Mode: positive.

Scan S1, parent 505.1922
105.0182 4
119.0462 4
121.0983 5
137.0606 4 C8H9O2+
147.0476 11
175.0396 27 C10H7O3+
176.0452 5
177.0536 14 C10H9O3+
178.0559 4
207.0658 100 C11H11O4+
208.0678 15
242.1194 11
242.1735 4
259.1050 5 C8H19O9+
260.1403 4
326.1339 5
328.0845 4
351.1092 10
369.1218 17 C17H21O9+ (C5H12O4 lost)
488.1902 4
489.1940 5
503.2321 11
Interpretation: Ion C22H33O13+, likely [M+H]+ of C22H32O13; structure open. Likely class: Fatty Acyls. RT 2.1 min.
Structure candidates for C22H32O13 [M+H]+, most likely first: COc1cc(C=CC(=O)OCC2OC(OCC(O)C(C)(O)CO)C(O)C(O)C2O)cc(OC)c1O, p=0.24; COc1cc(C=CC(=O)OCC2OC(OCC(C)(O)C(O)CO)C(O)C(O)C2O)cc(OC)c1O, p=0.10; other, p=0.66

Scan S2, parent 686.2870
85.0282 5 C4H5O2+
93.0717 3
105.0172 11 C3H5O4+
127.0386 8 C6H7O3+
145.0506 15 C6H9O4+
195.1005 4 C11H15O3+
231.0507 15 C9H11O7+
249.0614 15 C9H13O8+
287.0370 3
289.0487 3
305.0927 4
313.1237 7 C22H17O2+
347.0975 5 C14H19O10+
352.1623 48 C14H26NO9+
353.1634 10
357.1165 100 C16H21O9+
358.1238 5 C26H16NO+
373.0771 8 C15H17O11+
391.0960 3
399.1016 3
521.6724 4
639.1472 4
Interpretation: Ion C28H48NO18+, likely [2M+NH4]+ of C14H22O9; structure open. This ion alone may not settle the call. RT 2.0 min.

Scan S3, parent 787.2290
151.0432 3
161.1013 3
207.0628 3
287.6942 4
302.0534 8
313.0800 3
317.0661 100 C16H13O7+
318.0708 28
319.0829 3
354.0674 3
355.0909 3
379.0966 3
405.1589 3
439.0635 3
479.1195 35 C22H23O12+
480.1249 10
538.2064 4
598.2004 3
641.1709 23 C28H33O17+ (C6H10O4 lost)
642.1721 8
784.2822 3
787.2327 37 C34H43O21+ (precursor)
Interpretation: Composition C34H43O21+; not identified further. RT 1.9 min.
Structure candidates, most likely first: COc1cc(-c2[o+]c3cc(O)cc(OC4OC(CO)C(O)C(O)C4O)c3cc2OC2OC(COC3OC(C)C(O)C(O)C3O)C(O)C(O)C2O)cc(O)c1O as [M]+, p=0.07; COc1ccc(-c2oc3cc(OC4OC(CO)C(O)C(O)C4O)cc(O)c3c(=O)c2OC2OC(COC3OC(C)C(O)C(O)C3O)C(O)C(O)C2O)cc1O as [M+H]+, p=0.07; COc1cc(-c2oc3cc(OC4OC(COC5OC(C)C(O)C(O)C5O)C(O)C(O)C4O)cc(O)c3c(=O)c2OC2OC(CO)C(O)C(O)C2O)ccc1O as [M+H]+, p=0.05; COc1cc(-c2oc3cc(OC4OC(CO)C(O)C(O)C4O)cc(O)c3c(=O)c2OC2OC(COC3OC(C)C(O)C(O)C3O)C(O)C(O)C2O)ccc1O as [M+H]+, p=0.05; other, p=0.76

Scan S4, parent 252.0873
120.0801 39 C8H10N+ (C4H4O5 lost)
127.0424 2
128.0524 2
139.0780 3
140.1219 2
145.1038 2
146.0604 6 C9H8NO+ (C3H6O4 lost)
163.0834 2
176.0421 2
188.0708 15 C11H10NO2+ (CH2O2 + H2O lost)
192.0630 4
199.0258 2
206.0209 2
206.0819 100 C11H12NO3+ (CH2O2 lost)
207.0731 4
231.1779 2
234.0775 9 C12H12NO4+ (H2O lost)
234.9546 5
237.0733 2
241.0244 2
243.0931 2
252.0874 20 C12H14NO5+ (precursor)
Interpretation: Composition C12H14NO5+; not identified further. Likely class: Carboxylic acids and derivatives. RT 2.0 min.

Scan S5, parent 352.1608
85.0292 28 C4H5O2+
97.0287 13 C5H5O2+
105.0189 56 C3H5O4+
109.0267 10
127.0396 61 C6H7O3+
145.0502 100 C6H9O4+
153.0916 10 C9H13O2+ (C5H13NO7 lost)
158.9967 13
159.0316 20
177.0412 9 C6H9O6+ (C8H17NO3 lost)
177.0910 12 C11H13O2+ (C3H13NO7 lost)
189.0420 11
195.1014 10 C11H15O3+ (C3H11NO6 lost)
213.0385 9
231.0501 44
249.0601 91 C9H13O8+ (C5H13NO lost)
251.0678 8
299.1135 17 C14H19O7+ (2 H2O + NH3 lost)
305.0917 41
319.0623 8
347.1044 14
352.1588 32 C14H26NO9+ (precursor)
Interpretation: Ion C14H26NO9+, likely [M+NH4]+ of C14H22O9; structure open. RT 2.0 min.
Structure candidates for C14H22O9 [M+NH4]+, most likely first: CC(C)=CCOC1OC(COC(=O)CC(=O)O)C(O)C(O)C1O (in silico), p=0.08; C=CC(C)(C)OC1OC(COC(=O)CC(=O)O)C(O)C(O)C1O (in silico), p=0.03; other, p=0.89

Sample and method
Sample origin: Citrus sinensis
Acquired on: maXis 4G
Preparation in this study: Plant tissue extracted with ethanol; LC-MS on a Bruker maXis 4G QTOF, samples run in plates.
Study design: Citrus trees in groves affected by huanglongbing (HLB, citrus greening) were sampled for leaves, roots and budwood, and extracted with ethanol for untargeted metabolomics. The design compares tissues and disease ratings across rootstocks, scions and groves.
Hlb disease rating: 5
Health: Sick
Genotype: rootstock: Swingle
Strain: Hamlin
Material: Leaf
Dataset: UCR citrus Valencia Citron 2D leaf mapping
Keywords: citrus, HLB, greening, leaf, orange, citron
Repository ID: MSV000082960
